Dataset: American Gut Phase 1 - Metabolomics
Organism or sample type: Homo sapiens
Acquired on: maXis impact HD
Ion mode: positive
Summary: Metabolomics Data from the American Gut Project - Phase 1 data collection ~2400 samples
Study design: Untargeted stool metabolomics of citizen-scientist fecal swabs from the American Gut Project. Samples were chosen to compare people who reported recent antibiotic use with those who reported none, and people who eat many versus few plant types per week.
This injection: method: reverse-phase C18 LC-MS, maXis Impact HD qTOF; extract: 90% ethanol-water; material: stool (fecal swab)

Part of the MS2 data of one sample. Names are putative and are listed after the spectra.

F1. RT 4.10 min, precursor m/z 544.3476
84.080:4 = C5H10N+,87.043:4 = C4H7O2+,88.074:1,100.073:1,102.054:7 = C4H8NO2+,102.091:11 = C5H12NO+,113.060:1,123.080:8 = C8H11O+,130.087:3,144.102:100 = C7H14NO2+,145.104:11,162.112:1,233.151:1,289.182:1,365.245:1,383.248:1,508.326:4,510.306:3,526.338:2,527.335:1,528.326:2,544.349:9 = C28H50NO9+ precursor
F2. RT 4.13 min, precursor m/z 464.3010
169.101:14 = C13H13+,183.117:15 = C14H15+,197.130:15,199.148:11 = C15H19+,209.132:30 = C16H17+,225.166:10,227.143:26 = C16H19O+,235.145:12,253.158:13 = C18H21O+,291.216:10 = C15H31O5+,317.226:19 = C24H29+,318.234:13 = C24H30+•,335.238:93,336.240:27,353.251:30,410.265:40 = C23H38O6+•,411.269:10,428.282:50,429.283:20,446.291:100 = C26H40NO5+ (loss of H2O),447.298:32 = C26H41NO5+•,464.299:18 = C26H42NO6+ precursor
F3. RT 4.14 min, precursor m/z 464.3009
153.042:9,183.117:7 = C14H15+,185.132:8 = C14H17+,209.133:18 = C16H17+,225.161:8,227.142:17 = C16H19O+,235.147:8 = C18H19+,253.160:8,317.222:14,318.232:8,335.236:46 = C24H31O+,336.240:17,353.249:24,354.250:8,371.259:8 = C24H35O3+ (loss of C2H7NO3),410.268:27 = C26H36NO3+ (loss of 3 H2O),411.270:13,428.280:55 = C26H38NO4+ (loss of 2 H2O),429.276:13,446.290:100 = C26H40NO5+ (loss of H2O),447.292:25,464.303:16 = C26H42NO6+ precursor
F4. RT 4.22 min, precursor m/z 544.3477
84.079:4,89.060:8 = C4H9O2+,102.055:4 = C4H8NO2+,102.091:9 = C5H12NO+,123.080:16 = C8H11O+,124.080:2,130.087:5 = C6H12NO2+,133.086:6 = C6H13O3+,144.102:100 = C7H14NO2+,145.104:6,162.113:2,166.093:3,177.108:3,221.141:3,233.155:6,394.258:2,508.325:15 = C28H46NO7+ (loss of 2 H2O),509.335:3,510.305:3,526.337:6 = C28H48NO8+ (loss of H2O),542.350:2,544.344:7 = C28H50NO9+ precursor
F5. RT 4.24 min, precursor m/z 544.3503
84.079:3,87.043:4,89.060:9 = C4H9O2+,100.075:4,102.054:10 = C4H8NO2+,102.090:10,123.080:10 = C8H11O+,124.082:3,127.075:3,133.086:11 = C6H13O3+,137.097:2,144.101:100 = C7H14NO2+,145.106:8,155.098:4,158.120:3,168.105:3,177.112:7 = C8H17O4+,221.137:3,508.325:11 = C28H46NO7+ (loss of 2 H2O),509.329:3,526.336:6 = C28H48NO8+ (loss of H2O),542.346:4
F6. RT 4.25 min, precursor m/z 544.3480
84.079:2,87.043:3,89.059:3,102.055:5 = C4H8NO2+,102.091:11 = C5H12NO+,123.080:7 = C8H11O+,124.082:2,127.075:3,133.088:6,144.101:100 = C7H14NO2+,145.106:7,146.092:3,158.117:3,162.111:3,177.112:3,233.154:5 = C15H21O2+,365.231:3,508.327:14 = C28H46NO7+ (loss of 2 H2O),509.329:5,526.337:6 = C28H48NO8+ (loss of H2O),527.337:3,544.347:7
F7. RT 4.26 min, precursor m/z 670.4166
83.049:12 = C5H7O+,102.056:4,102.091:18 = C5H12NO+,113.060:5 = C6H9O2+,123.080:10 = C8H11O+,127.075:16 = C7H11O2+,130.086:8 = C6H12NO2+,144.102:100 = C7H14NO2+,145.106:4,162.110:6,233.156:4,325.200:5 = C18H29O5+,365.235:8,496.322:4,508.328:33,509.329:9,526.338:30 = C28H48NO8+,527.340:9,544.348:58 = C28H50NO9+,545.353:17,546.352:7,670.419:8 = C35H60NO11+ precursor
F8. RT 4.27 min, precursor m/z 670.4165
83.049:15 = C5H7O+,89.057:4,102.092:12,109.065:5 = C7H9O+,113.059:4 = C6H9O2+,123.082:10,127.075:36 = C7H11O2+,130.086:9 = C6H12NO2+,137.096:4,144.102:100 = C7H14NO2+,145.102:11,162.113:7,233.154:4,365.230:5 = C21H33O5+,508.325:27 = C28H46NO7+,509.333:10,526.337:30 = C28H48NO8+,527.340:18 = C25H51O11+,544.348:68 = C28H50NO9+,545.353:21,546.350:6,670.412:10 = C35H60NO11+ precursor
F9. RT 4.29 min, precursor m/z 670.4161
83.048:18 = C5H7O+,89.061:4,102.090:12,113.059:4 = C6H9O2+,123.081:10 = C8H11O+,127.076:21,130.086:6 = C6H12NO2+,144.102:100 = C7H14NO2+,145.087:4,145.104:10,233.153:5 = C15H21O2+,258.135:5,270.173:4,365.234:4,508.326:24 = C28H46NO7+,509.336:8,526.338:19 = C28H48NO8+,527.341:7,544.350:38,545.354:11,546.358:4,670.418:7 = C35H60NO11+ precursor
F10. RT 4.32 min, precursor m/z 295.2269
81.070:8 = C6H9+,83.085:6 = C6H11+,85.101:7 = C6H13+,99.080:32 = C6H11O+,107.084:8 = C8H11+,109.101:7 = C8H13+,125.095:14,135.117:9 = C10H15+,147.115:10,149.133:7 = C11H17+,151.113:30,161.132:13 = C12H17+,163.115:12,165.130:8,171.103:8,179.146:8,180.143:6,189.111:15,259.203:8,277.217:100 = C18H29O2+ (loss of H2O),278.220:25,295.227:68 = C18H31O3+ precursor
F11. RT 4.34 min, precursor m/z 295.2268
79.056:7,93.070:7 = C7H9+,97.101:7 = C7H13+,99.081:14 = C6H11O+,107.085:7 = C8H11+,109.101:11 = C8H13+,111.079:8 = C7H11O+,121.101:7 = C9H13+,125.096:13 = C8H13O+,135.117:10 = C10H15+,139.113:7,147.117:8 = C11H15+,151.112:16,163.113:8,171.100:9,179.142:6 = C12H19O+,189.112:15,241.194:9 = C18H25+ (loss of 3 H2O),259.210:8,277.216:100 = C18H29O2+ (loss of H2O),278.220:21,295.226:50 = C18H31O3+ precursor
F12. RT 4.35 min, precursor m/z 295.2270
81.070:9 = C6H9+,83.085:7 = C6H11+,93.069:7 = C7H9+,95.086:9 = C7H11+,97.101:10 = C7H13+,99.080:19 = C6H11O+,107.086:8 = C8H11+,119.086:7 = C9H11+,125.095:8 = C8H13O+,133.102:7 = C10H13+,135.116:8 = C10H15+,147.118:7,151.111:27 = C10H15O+,161.131:12,163.111:12 = C11H15O+,165.128:8,179.143:10 = C12H19O+,189.113:15,259.205:15 = C18H27O+ (loss of 2 H2O),277.216:100 = C18H29O2+ (loss of H2O),278.219:17,295.226:67 = C18H31O3+ precursor
F13. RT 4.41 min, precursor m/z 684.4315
83.049:27 = C5H7O+,88.073:10,89.059:17 = C4H9O2+,113.059:13 = C6H9O2+,115.077:16,116.107:10 = C6H14NO+,123.079:32 = C8H11O+,127.076:74 = C7H11O2+,130.086:100 = C6H12NO2+,133.087:22,144.100:54,158.118:49 = C8H16NO2+,159.122:10,288.182:38,307.188:11,353.228:16,522.342:11 = C29H48NO7+,530.334:45,540.351:14 = C29H50NO8+,544.352:28,558.365:69 = C29H52NO9+,559.360:31 = C33H51O7+
F14. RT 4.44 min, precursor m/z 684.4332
83.048:64 = C5H7O+,109.065:11 = C7H9O+,113.060:13 = C6H9O2+,115.076:14 = C6H11O2+,116.069:14 = C5H10NO2+,116.108:15 = C6H14NO+,123.080:16 = C8H11O+,127.076:79 = C7H11O2+,130.087:78 = C6H12NO2+,144.102:36 = C7H14NO2+,158.118:100 = C8H16NO2+,159.108:11,233.149:14,288.183:22,325.199:19,351.220:11,365.234:11 = C24H31NO2+•,522.349:22,530.333:34 = C27H48NO9+,540.356:14,558.363:98 = C29H52NO9+,559.368:40
F15. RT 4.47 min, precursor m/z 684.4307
83.049:26 = C5H7O+,88.076:12 = C4H10NO+,89.060:21 = C4H9O2+,115.075:17 = C6H11O2+,116.106:18 = C6H14NO+,123.080:15 = C8H11O+,127.075:83 = C7H11O2+,130.086:83 = C6H12NO2+,144.103:19 = C7H14NO2+,156.103:11,158.118:53 = C8H16NO2+,159.121:22,233.152:14,241.105:14,256.156:11,288.182:21,307.193:11 = C21H25NO+•,352.220:12,530.333:33 = C27H48NO9+,540.348:15,558.364:100 = C29H52NO9+,559.362:38 = C33H51O7+
F16. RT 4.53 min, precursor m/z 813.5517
199.147:4,209.133:5,245.153:14 = C16H21O2+,253.159:4 = C18H21O+,258.133:12,271.169:15 = C18H23O2+,272.172:4,285.183:5,311.199:4 = C21H27O2+,317.226:7 = C24H29+,335.237:28 = C24H31O+,336.240:7,353.248:100 = C24H33O2+,354.249:22,371.257:38 = C24H35O3+,372.261:11,389.269:69 = C24H37O4+,390.271:18,407.279:27 = C24H39O5+,408.284:5,795.543:6,813.550:21 = C48H77O10+ precursor
F17. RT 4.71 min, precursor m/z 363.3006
131.085:10 = C10H11+,146.097:5,148.109:5,157.096:5 = C7H13N2O2+,160.111:4 = C11H14N+,165.092:6,176.141:6,204.171:4,219.189:5,231.134:4,232.152:6,248.177:4,251.177:5,287.188:6,292.224:12,294.242:6 = C18H32NO2+ (loss of C4H7N),344.260:11,346.184:6,346.274:100 = C22H36NO2+ (loss of NH3),347.274:11,361.270:9,363.298:44 = C22H39N2O2+ precursor
F18. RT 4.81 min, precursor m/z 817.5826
199.148:2,213.164:4 = C16H21+,227.143:2,227.180:2,241.196:2,245.153:4,247.170:2,258.133:5,261.185:2,319.242:2,337.253:4 = C24H33O+,355.264:100 = C24H35O2+,356.267:26,357.269:4,373.274:60 = C24H37O3+,374.277:16,375.279:2,391.284:5 = C24H39O4+,781.557:2,799.571:7 = C48H79O9+ (loss of H2O),800.574:4,817.582:24 = C48H81O10+ precursor
F19. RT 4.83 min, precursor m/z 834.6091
129.055:9 = C6H9O3+,213.165:3,241.107:11 = C12H17O5+,245.155:5,258.134:24 = C12H20NO5+,259.139:4,337.252:4 = C24H33O+,355.263:100 = C24H35O2+,356.267:26,357.268:3,373.275:57 = C27H35N+•,374.279:12,375.284:2,391.285:7 = C24H39O4+,426.321:49 = C24H44NO5+,427.325:15,428.327:3,431.278:24 = C26H39O5+,817.583:25 = C48H81O10+ (loss of NH3),818.586:16 = C48H82O10+•,819.589:4,834.607:3 = C48H84NO10+ precursor
F20. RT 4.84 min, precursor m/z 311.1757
119.085:2,137.097:3,138.128:15 = C9H16N+,166.123:100 = C10H16NO+,167.125:6,194.118:15,195.124:2,293.207:1,295.229:1,309.240:2,311.175:44 = C19H23N2O2+ precursor
F21. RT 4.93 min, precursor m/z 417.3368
89.064:9,109.101:9 = C8H13+,113.062:9,131.083:14,133.102:11,147.119:15,158.123:16,159.117:31 = C12H15+,160.121:9,199.143:9,201.166:10,242.202:17 = C18H26+•,243.211:10 = C18H27+,291.232:9 = C19H31O2+,381.315:51 = C27H41O+ (loss of 2 H2O),382.319:15,389.222:14,399.326:100 = C27H43O2+ (loss of H2O),400.320:24,415.193:10,415.318:24,417.335:69 = C27H45O3+ precursor
F22. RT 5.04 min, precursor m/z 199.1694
83.086:16 = C6H11+,85.062:5,85.101:6 = C6H13+,95.087:7,97.064:8 = C6H9O+,97.102:20 = C7H13+,101.064:5,105.067:4,107.084:17,111.080:18 = C7H11O+ (loss of C5H12O),111.116:6 = C8H15+ (loss of C4H8O2),115.075:12 = C6H11O2+ (loss of C6H12),121.100:11 = C9H13+ (loss of C3H10O2),123.116:11 = C9H15+ (loss of C3H8O2),125.096:17 = C8H13O+ (loss of C4H10O),139.111:11 = C9H15O+ (loss of C3H8O),139.146:6,163.147:99 = C12H19+ (loss of 2 H2O),164.154:7,181.158:100 = C12H21O+ (loss of H2O),182.160:10,199.169:34 = C12H23O2+ precursor
F23. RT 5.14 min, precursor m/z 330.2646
81.069:9 = C6H9+,83.086:19 = C6H11+,95.085:8 = C7H11+,97.101:26 = C7H13+,99.080:58 = C6H11O+,100.083:12,119.084:10,125.096:56 = C8H13O+,133.099:11,135.118:10,151.112:31 = C10H15O+,159.119:9,161.131:23 = C12H17+,163.109:10,171.102:53 = C9H15O3+,179.142:59 = C12H19O+,189.113:44,259.207:16,277.215:81 = C18H29O2+ (loss of 2 H2O + NH3),278.218:26,295.226:100 = C18H31O3+ (loss of H2O + NH3),296.230:29
F24. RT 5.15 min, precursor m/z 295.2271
81.069:6 = C6H9+,97.101:8 = C7H13+,99.080:33 = C6H11O+,105.070:5 = C8H9+,107.085:5 = C8H11+,109.102:7 = C8H13+,121.102:5,125.096:15 = C8H13O+,135.115:5,147.115:5,149.132:5 = C11H17+,151.112:30 = C10H15O+,161.132:11 = C12H17+,163.112:14 = C11H15O+,171.101:14 = C9H15O3+,179.144:12,189.112:22,241.194:6 = C18H25+ (loss of 3 H2O),259.205:11 = C18H27O+ (loss of 2 H2O),277.216:100 = C18H29O2+ (loss of H2O),278.220:16,295.226:12 = C18H31O3+ precursor
F25. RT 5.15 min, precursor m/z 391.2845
131.085:4 = C10H11+,133.101:4 = C10H13+,135.118:4,145.102:8 = C11H13+,147.117:6 = C11H15+,157.102:4,159.117:9 = C12H15+,173.133:7 = C13H17+,185.132:5 = C14H17+,199.148:9 = C15H19+,213.164:6 = C16H21+,227.144:5,227.179:5 = C17H23+,247.169:4 = C16H23O2+,319.243:9 = C24H31+ (loss of H8O4),337.253:39 = C24H33O+ (loss of 3 H2O),338.255:10,355.263:100 = C24H35O2+ (loss of 2 H2O),356.266:27,373.274:66 = C24H37O3+ (loss of H2O),374.278:13,391.286:6 = C24H39O4+ precursor

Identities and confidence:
F1 (544.3476): Likely formula C28H49NO9 ([M+H]+, ion C28H50NO9+). Confidence 0.97.
Chance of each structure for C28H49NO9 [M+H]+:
  11% CCC(O)C(C)(O)C1OC(=O)C(C)C(O)C(C)C(OC2OC(C)CC(NC)C2O)C2(C)CC(C)=C(O2)C1C
  7% CCC1OC(=O)C(C)C(O)C(C)C(OC2OC(C)CC(NC)C2O)C2(C)CC(C)C3(O2)OC1(C)C(O)C3C (in silico)
  4% CCC1OC(=O)C(C)C(O)C(C)C(OC2OC(C)CC(NC)C2O)C2(C)CC(C)=C(O2)C(C)C(O)C1(C)O (in silico)
  78% none of these
F2 (464.3010): Likely formula C26H41NO6 ([M+H]+, ion C26H42NO6+).
Chance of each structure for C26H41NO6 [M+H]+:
  44% 7-oxo-glycodeoxycholate, CC(CCC(=O)NCC(=O)O)C1CCC2C3C(=O)CC4CC(O)CCC4(C)C3CC(O)C12C
  56% none of these
F3 (464.3009): Likely formula C26H41NO6 ([M+H]+, ion C26H42NO6+). Likely class: Steroids and steroid derivatives.
Chance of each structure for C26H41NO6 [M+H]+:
  44% 7-oxo-glycodeoxycholate, CC(CCC(=O)NCC(=O)O)C1CCC2C3C(=O)CC4CC(O)CCC4(C)C3CC(O)C12C
  56% none of these
F4 (544.3477): Likely formula C28H49NO9 ([M+H]+, ion C28H50NO9+). Confidence 0.95.
Chance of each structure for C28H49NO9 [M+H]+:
  11% CCC(O)C(C)(O)C1OC(=O)C(C)C(O)C(C)C(OC2OC(C)CC(NC)C2O)C2(C)CC(C)=C(O2)C1C
  7% CCC1OC(=O)C(C)C(O)C(C)C(OC2OC(C)CC(NC)C2O)C2(C)CC(C)C3(O2)OC1(C)C(O)C3C (in silico)
  4% CCC1OC(=O)C(C)C(O)C(C)C(OC2OC(C)CC(NC)C2O)C2(C)CC(C)=C(O2)C(C)C(O)C1(C)O (in silico)
  78% none of these
F5 (544.3503): Likely formula C28H49NO9 ([M+H]+, ion C28H50NO9+). Likely class: Organooxygen compounds.
Chance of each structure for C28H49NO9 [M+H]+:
  11% CCC(O)C(C)(O)C1OC(=O)C(C)C(O)C(C)C(OC2OC(C)CC(NC)C2O)C2(C)CC(C)=C(O2)C1C
  7% CCC1OC(=O)C(C)C(O)C(C)C(OC2OC(C)CC(NC)C2O)C2(C)CC(C)C3(O2)OC1(C)C(O)C3C (in silico)
  4% CCC1OC(=O)C(C)C(O)C(C)C(OC2OC(C)CC(NC)C2O)C2(C)CC(C)=C(O2)C(C)C(O)C1(C)O (in silico)
  78% none of these
F6 (544.3480): Likely formula C28H49NO9 ([M+H]+, ion C28H50NO9+).
Chance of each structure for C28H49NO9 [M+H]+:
  11% CCC(O)C(C)(O)C1OC(=O)C(C)C(O)C(C)C(OC2OC(C)CC(NC)C2O)C2(C)CC(C)=C(O2)C1C
  7% CCC1OC(=O)C(C)C(O)C(C)C(OC2OC(C)CC(NC)C2O)C2(C)CC(C)C3(O2)OC1(C)C(O)C3C (in silico)
  4% CCC1OC(=O)C(C)C(O)C(C)C(OC2OC(C)CC(NC)C2O)C2(C)CC(C)=C(O2)C(C)C(O)C1(C)O (in silico)
  78% none of these
F7 (670.4166): Ion formula C35H60NO11+; adduct and structure open.
F8 (670.4165): Ion formula C35H60NO11+; adduct and structure open.
F9 (670.4161): Ion formula C35H60NO11+; adduct and structure open. Confidence 0.99.
F10 (295.2269): Ion formula C18H31O3+; adduct and structure open.
F11 (295.2268): Ion formula C18H31O3+; adduct and structure open. Confidence 1.00.
F12 (295.2270): Ion formula C18H31O3+; adduct and structure open. Confidence 1.00.
F13 (684.4315): Ion formula C36H62NO11+; adduct and structure open.
F14 (684.4332): Ion formula C36H62NO11+; adduct and structure open. Likely class: Organooxygen compounds.
F15 (684.4307): Ion formula C36H62NO11+; adduct and structure open.
F16 (813.5517): Ion formula C48H77O10+; adduct and structure open.
F17 (363.3006): Ion formula C22H39N2O2+; adduct and structure open.
F18 (817.5826): Ion formula C48H81O10+; adduct and structure open. Likely class: Steroids and steroid derivatives.
F19 (834.6091): Ion formula C48H84NO10+; adduct and structure open.
F20 (311.1757): Likely formula C19H22N2O2 ([M+H]+, ion C19H23N2O2+).
F21 (417.3368): Ion formula C27H45O3+; adduct and structure open. Confidence 1.00.
Chance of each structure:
  25% Calcitriol, C=C1C(=CC=C2CCCC3(C)C2CCC3C(C)CCCC(C)(C)O)CC(O)CC1O as [M+H]+
  16% Secalciferol, C=C1CCC(O)CC1=CC=C1CCCC2(C)C1CCC2C(C)CCC(O)C(C)(C)O as [M+H]+
  9% Tacalcitol, C=C1C(=CC=C2CCCC3(C)C2CCC3C(C)CCC(O)C(C)C)CC(O)CC1O as [M+H]+
  3% 5beta-Bufol, CC(CCCC(C)(O)CO)C1CCC2C3C(O)CC4CC(O)CCC4(C)C3CC(O)C12C as [M+H-2H2O]+
  47% none of these
F22 (199.1694): Ion formula C12H23O2+; adduct and structure open. Possibly formed in the source.
F23 (330.2646): Ion formula C18H36NO4+; adduct and structure open.
F24 (295.2271): Ion formula C18H31O3+; adduct and structure open. Likely class: Fatty Acyls. Confidence 1.00.
F25 (391.2845): Ion formula C24H39O4+; adduct and structure open. Likely class: Steroids and steroid derivatives. Possibly formed in the source. Confidence 1.00.
